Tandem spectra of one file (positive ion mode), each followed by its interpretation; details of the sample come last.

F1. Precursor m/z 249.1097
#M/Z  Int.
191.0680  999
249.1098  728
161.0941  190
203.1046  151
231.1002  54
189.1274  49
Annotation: Ion C12H18NaO4+, likely [M+Na]+ of C12H18O4; structure open. Retention 6.5 min.
Peak formulas, by exact mass: 161.0941: C9H14NaO+ (loss of C3H4O3); 191.0680: C9H12NaO3+ (loss of C3H6O); 203.1046: C11H16NaO2+ (loss of CH2O2); 231.1002: C12H16NaO3+ (loss of H2O); 249.1098: C12H18NaO4+ (precursor)

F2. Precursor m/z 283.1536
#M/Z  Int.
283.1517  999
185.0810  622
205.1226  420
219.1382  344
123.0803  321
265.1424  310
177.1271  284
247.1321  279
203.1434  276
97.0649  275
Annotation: No confident match or formula. Retention 6.5 min.

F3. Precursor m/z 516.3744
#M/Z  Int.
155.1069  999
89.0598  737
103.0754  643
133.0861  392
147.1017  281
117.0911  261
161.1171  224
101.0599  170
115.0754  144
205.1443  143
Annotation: Ion C24H54NO10+, likely [M+NH4]+ of C24H50O10; structure open. Class: Organooxygen compounds. Retention 6.5 min.
Peak formulas, by exact mass: 89.0598: C4H9O2+; 101.0599: C5H9O2+; 103.0754: C5H11O2+; 115.0754: C6H11O2+; 117.0911: C6H13O2+; 133.0861: C6H13O3+; 147.1017: C7H15O3+; 155.1069: C9H15O2+; 161.1171: C8H17O3+; 205.1443: C10H21O4+

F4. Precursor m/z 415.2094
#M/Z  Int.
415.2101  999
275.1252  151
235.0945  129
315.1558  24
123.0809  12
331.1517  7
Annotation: Ion C22H32NaO6+, likely [M+Na]+ of C22H32O6; structure open. Retention 6.5 min.
Peak formulas, by exact mass: 123.0809: C8H11O+; 235.0945: C11H16NaO4+ (loss of C11H16O2); 275.1252: C14H20NaO4+ (loss of C8H12O2); 315.1558: C17H24NaO4+ (loss of C5H8O2); 331.1517: C17H24NaO5+ (loss of C5H8O); 415.2101: C22H32NaO6+ (precursor)

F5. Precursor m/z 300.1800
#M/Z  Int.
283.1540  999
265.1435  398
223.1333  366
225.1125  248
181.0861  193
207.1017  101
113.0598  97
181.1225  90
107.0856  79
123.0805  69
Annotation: Ion C15H26NO5+, likely [M+NH4]+ of C15H22O5; structure open. Retention 6.6 min.
Peak formulas, by exact mass: 107.0856: C8H11+ (loss of C7H15NO5); 113.0598: C6H9O2+ (loss of C9H17NO3); 123.0805: C8H11O+ (loss of C7H15NO4); 181.0861: C10H13O3+ (loss of C5H13NO2); 181.1225: C11H17O2+ (loss of C4H9NO3); 207.1017: C12H15O3+ (loss of C3H11NO2); 223.1333: C13H19O3+ (loss of C2H7NO2); 225.1125: C12H17O4+ (loss of C3H9NO); 265.1435: C15H21O4+ (loss of H2O + NH3); 283.1540: C15H23O5+ (loss of NH3)

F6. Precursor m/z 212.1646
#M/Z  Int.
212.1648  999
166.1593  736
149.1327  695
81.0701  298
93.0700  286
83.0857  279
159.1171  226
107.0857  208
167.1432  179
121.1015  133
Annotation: Composition C12H22NO2+; not identified further. Retention 6.6 min.
Peak formulas, by exact mass: 81.0701: C6H9+ (loss of C6H13NO2); 83.0857: C6H11+ (loss of C6H11NO2); 93.0700: C7H9+ (loss of C5H13NO2); 107.0857: C8H11+ (loss of C4H11NO2); 121.1015: C9H13+ (loss of C3H9NO2); 149.1327: C11H17+ (loss of CH5NO2); 159.1171: C12H15+ (loss of 2 H2O + NH3); 166.1593: C11H20N+ (loss of CH2O2); 167.1432: C11H19O+ (loss of CH3NO); 212.1648: C12H22NO2+ (precursor)

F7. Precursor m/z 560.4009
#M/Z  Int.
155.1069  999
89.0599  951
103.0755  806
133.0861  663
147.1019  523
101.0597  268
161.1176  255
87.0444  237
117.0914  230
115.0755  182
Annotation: Ion C26H58NO11+, likely [M+NH4]+ of C26H54O11; structure open. Retention 6.6 min.
Peak formulas, by exact mass: 87.0444: C4H7O2+; 89.0599: C4H9O2+; 101.0597: C5H9O2+; 103.0755: C5H11O2+; 115.0755: C6H11O2+; 117.0914: C6H13O2+; 133.0861: C6H13O3+; 147.1019: C7H15O3+; 155.1069: C9H15O2+; 161.1176: C8H17O3+

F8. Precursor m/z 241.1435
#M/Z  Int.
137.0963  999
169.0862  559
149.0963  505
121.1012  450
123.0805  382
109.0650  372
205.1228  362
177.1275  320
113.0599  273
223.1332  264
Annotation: Composition C13H21O4+; not identified further. Retention 6.6 min.
Peak formulas, by exact mass: 109.0650: C7H9O+ (loss of C6H12O3); 113.0599: C6H9O2+ (loss of C7H12O2); 121.1012: C9H13+ (loss of C4H8O4); 123.0805: C8H11O+ (loss of C5H10O3); 137.0963: C9H13O+ (loss of C4H8O3); 149.0963: C10H13O+ (loss of C3H8O3); 169.0862: C9H13O3+ (loss of C4H8O); 177.1275: C12H17O+ (loss of CH2O2 + H2O); 205.1228: C13H17O2+ (loss of 2 H2O); 223.1332: C13H19O3+ (loss of H2O)

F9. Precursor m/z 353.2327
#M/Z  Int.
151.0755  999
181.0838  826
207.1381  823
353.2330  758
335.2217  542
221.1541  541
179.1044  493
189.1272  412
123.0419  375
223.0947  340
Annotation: Composition C20H33O5+; not identified further. Retention 6.7 min.
Peak formulas, by exact mass: 151.0755: C9H11O2+; 189.1272: C13H17O+ (loss of C7H16O4); 207.1381: C13H19O2+ (loss of C7H14O3); 221.1541: C14H21O2+ (loss of C6H12O3); 335.2217: C20H31O4+ (loss of H2O); 353.2330: C20H33O5+ (precursor)

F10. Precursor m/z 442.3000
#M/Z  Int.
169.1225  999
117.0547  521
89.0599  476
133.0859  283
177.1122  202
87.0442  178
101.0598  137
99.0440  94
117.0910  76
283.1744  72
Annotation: Ion C20H44NO9+, likely [M+NH4]+ of C20H40O9; structure open. Retention 6.7 min.
Peak formulas, by exact mass: 87.0442: C4H7O2+; 89.0599: C4H9O2+; 99.0440: C5H7O2+; 101.0598: C5H9O2+; 117.0547: C5H9O3+; 117.0910: C6H13O2+; 133.0859: C6H13O3+; 169.1225: C10H17O2+; 177.1122: C8H17O4+; 283.1744: C12H27O7+ (loss of C8H17NO2)

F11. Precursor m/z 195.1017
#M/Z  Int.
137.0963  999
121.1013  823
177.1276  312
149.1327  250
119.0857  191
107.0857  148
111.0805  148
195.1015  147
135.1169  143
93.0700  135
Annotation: Ion C11H15O3+, likely [M+H]+ of C11H14O3; structure open. Retention 6.7 min.
Peak formulas, by exact mass: 93.0700: C7H9+ (loss of C4H6O3); 107.0857: C8H11+ (loss of C3H4O3); 111.0805: C7H11O+ (loss of C4H4O2); 119.0857: C9H11+ (loss of C2H4O3); 121.1013: C9H13+ (loss of C2H2O3); 137.0963: C9H13O+ (loss of C2H2O2); 195.1015: C11H15O3+ (precursor)

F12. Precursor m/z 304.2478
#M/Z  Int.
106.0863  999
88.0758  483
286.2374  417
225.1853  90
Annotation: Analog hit: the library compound | O=C(CCCCCCCCCO)N(CCO)CCO | [M+H]+ | delta +28.0313 | +C2H4. That gives C16H33NO4 ([M+H]+). The formula is firmer than the structure. Retention 6.7 min.
Peak formulas, by exact mass: 88.0758: C4H10NO+; 106.0863: C4H12NO2+ (loss of C12H22O2); 286.2374: C16H32NO3+ (loss of H2O)

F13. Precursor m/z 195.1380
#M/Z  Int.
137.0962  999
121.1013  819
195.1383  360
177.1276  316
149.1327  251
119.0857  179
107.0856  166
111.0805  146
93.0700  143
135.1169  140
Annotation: Composition C12H19O2+; not identified further. Retention 6.7 min.
Peak formulas, by exact mass: 93.0700: C7H9+ (loss of C5H10O2); 107.0856: C8H11+ (loss of C4H8O2); 111.0805: C7H11O+ (loss of C5H8O); 119.0857: C9H11+ (loss of C3H8O2); 121.1013: C9H13+ (loss of C3H6O2); 135.1169: C10H15+ (loss of C2H4O2); 137.0962: C9H13O+ (loss of C3H6O); 149.1327: C11H17+ (loss of CH2O2); 177.1276: C12H17O+ (loss of H2O); 195.1383: C12H19O2+ (precursor)

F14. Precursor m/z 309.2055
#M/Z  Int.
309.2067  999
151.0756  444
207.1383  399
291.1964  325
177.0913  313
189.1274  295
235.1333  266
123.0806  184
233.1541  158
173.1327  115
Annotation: Best ion formula, uncertain: C18H29O4+. This ion alone may not settle the call. Retention 6.7 min.
Peak formulas, by exact mass: 123.0806: C8H11O+ (loss of C10H18O3); 151.0756: C9H11O2+ (loss of C9H18O2); 173.1327: C13H17+ (loss of C5H12O4); 177.0913: C11H13O2+ (loss of C7H16O2); 189.1274: C13H17O+ (loss of C5H12O3); 207.1383: C13H19O2+ (loss of C5H10O2); 233.1541: C15H21O2+ (loss of C3H8O2); 235.1333: C14H19O3+ (loss of C4H10O); 291.1964: C18H27O3+ (loss of H2O); 309.2067: C18H29O4+ (precursor)

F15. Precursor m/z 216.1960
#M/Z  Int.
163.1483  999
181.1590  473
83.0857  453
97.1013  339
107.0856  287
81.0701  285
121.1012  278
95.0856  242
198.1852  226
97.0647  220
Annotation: Composition C12H26NO2+; not identified further. Retention 6.8 min.
Peak formulas, by exact mass: 81.0701: C6H9+ (loss of C6H17NO2); 83.0857: C6H11+ (loss of C6H15NO2); 95.0856: C7H11+ (loss of C5H15NO2); 97.0647: C6H9O+ (loss of C6H17NO); 97.1013: C7H13+ (loss of C5H13NO2); 107.0856: C8H11+ (loss of C4H15NO2); 121.1012: C9H13+ (loss of C3H13NO2); 163.1483: C12H19+ (loss of 2 H2O + NH3); 181.1590: C12H21O+ (loss of H2O + NH3); 198.1852: C12H24NO+ (loss of H2O)

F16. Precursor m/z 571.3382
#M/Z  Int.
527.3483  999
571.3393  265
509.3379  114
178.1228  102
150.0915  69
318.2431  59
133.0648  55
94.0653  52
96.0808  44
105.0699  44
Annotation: Ion C32H47N2O7+, likely [M+H]+ of C32H46N2O7; structure open. Retention 6.8 min.
Peak formulas, by exact mass: 94.0653: C6H8N+; 96.0808: C6H10N+; 105.0699: C8H9+; 133.0648: C9H9O+; 150.0915: C9H12NO+; 178.1228: C11H16NO+; 318.2431: C20H32NO2+; 509.3379: C31H45N2O4+ (loss of CH2O3); 527.3483: C31H47N2O5+ (loss of CO2); 571.3393: C32H47N2O7+ (precursor)

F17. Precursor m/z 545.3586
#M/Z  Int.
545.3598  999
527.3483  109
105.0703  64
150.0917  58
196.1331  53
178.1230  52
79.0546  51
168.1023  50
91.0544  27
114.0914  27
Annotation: Composition C31H49N2O6+; not identified further. Retention 6.8 min.
Chance of each structure for C31H48N2O6 [M+H]+: 5% CCC=CC(=O)NC1CC(C)C(CC=C(C)C=CC2OC(CC(=O)NC3CCCC3)CC3(CO3)C2O)OC1C; 4% CC1(C)CC(C(CC(=O)O)NC(=O)CON=C2C=C3CCC4C(CCC5(C)C(O)CCC45)C3(C)CC2)CCO1; 4% C=C1CC(CC(=O)NC2CCC2)OC(C=CC(C)=CCC2OC(C)C(NC(=O)C=CC(C)OC)CC2C)C1O; 87% something else
Peak formulas, by exact mass: 79.0546: C6H7+; 91.0544: C7H7+; 105.0703: C8H9+; 114.0914: C6H12NO+; 150.0917: C9H12NO+; 168.1023: C9H14NO2+; 178.1230: C11H16NO+; 196.1331: C11H18NO2+; 527.3483: C31H47N2O5+ (loss of H2O); 545.3598: C31H49N2O6+ (precursor)

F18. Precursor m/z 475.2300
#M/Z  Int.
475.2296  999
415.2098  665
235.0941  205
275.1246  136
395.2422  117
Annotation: Ion C24H36NaO8+, likely [M+Na]+ of C24H36O8; structure open. Retention 6.8 min.
Chance of each structure for C24H36O8 [M+Na]+: 6% Botcinin J, CCCCCCC(=O)C=CC(=O)OC1C(C)OC2(C)C(OC(C)=O)C(C)C(=O)OC2C1C; 4% Forskolin J, C=CC1(C)CC(=O)C2(O)C(C)(O1)C(OC(C)=O)C(OC(C)=O)C1C(C)(C)CCC(O)C12C; 90% something else
Peak formulas, by exact mass: 235.0941: C11H16NaO4+; 275.1246: C14H20NaO4+; 415.2098: C22H32NaO6+ (loss of C2H4O2); 475.2296: C24H36NaO8+ (precursor)

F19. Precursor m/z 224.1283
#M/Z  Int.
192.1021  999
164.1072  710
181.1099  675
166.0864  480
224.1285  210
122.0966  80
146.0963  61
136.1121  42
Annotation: Composition C12H18NO3+; not identified further. Retention 6.8 min.
Peak formulas, by exact mass: 122.0966: C8H12N+ (loss of C4H6O3); 136.1121: C9H14N+ (loss of C3H4O3); 146.0963: C10H12N+ (loss of C2H6O3); 164.1072: C10H14NO+ (loss of C2H4O2); 166.0864: C9H12NO2+ (loss of C3H6O); 181.1099: C10H15NO2+•; 192.1021: C11H14NO2+ (loss of CH4O); 224.1285: C12H18NO3+ (precursor)

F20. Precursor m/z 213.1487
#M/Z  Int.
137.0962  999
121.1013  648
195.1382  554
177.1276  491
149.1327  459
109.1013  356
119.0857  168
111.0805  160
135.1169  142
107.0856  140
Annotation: Level 3: related to the [M+H]+ ion of Loliolide, CC1(C)CC(O)CC2(C)OC(=O)C=C12, with +CH4 (+16.0313 Da). Likely C12H20O3, observed as [M+H]+. The scaffold is a hypothesis. Retention 6.8 min.
Peak formulas, by exact mass: 107.0856: C8H11+ (loss of C4H10O3); 109.1013: C8H13+ (loss of C4H8O3); 111.0805: C7H11O+ (loss of C5H10O2); 119.0857: C9H11+ (loss of C3H10O3); 121.1013: C9H13+ (loss of C3H8O3); 135.1169: C10H15+ (loss of C2H6O3); 137.0962: C9H13O+ (loss of C3H8O2); 149.1327: C11H17+ (loss of CH2O2 + H2O); 177.1276: C12H17O+ (loss of 2 H2O); 195.1382: C12H19O2+ (loss of H2O)

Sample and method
Sample origin: Pseudo-nitzschia galaxiae
Mass spectrometer: Q-Exactive
This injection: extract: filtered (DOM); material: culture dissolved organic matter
Dataset: Pseudonitzschia Metabolomes
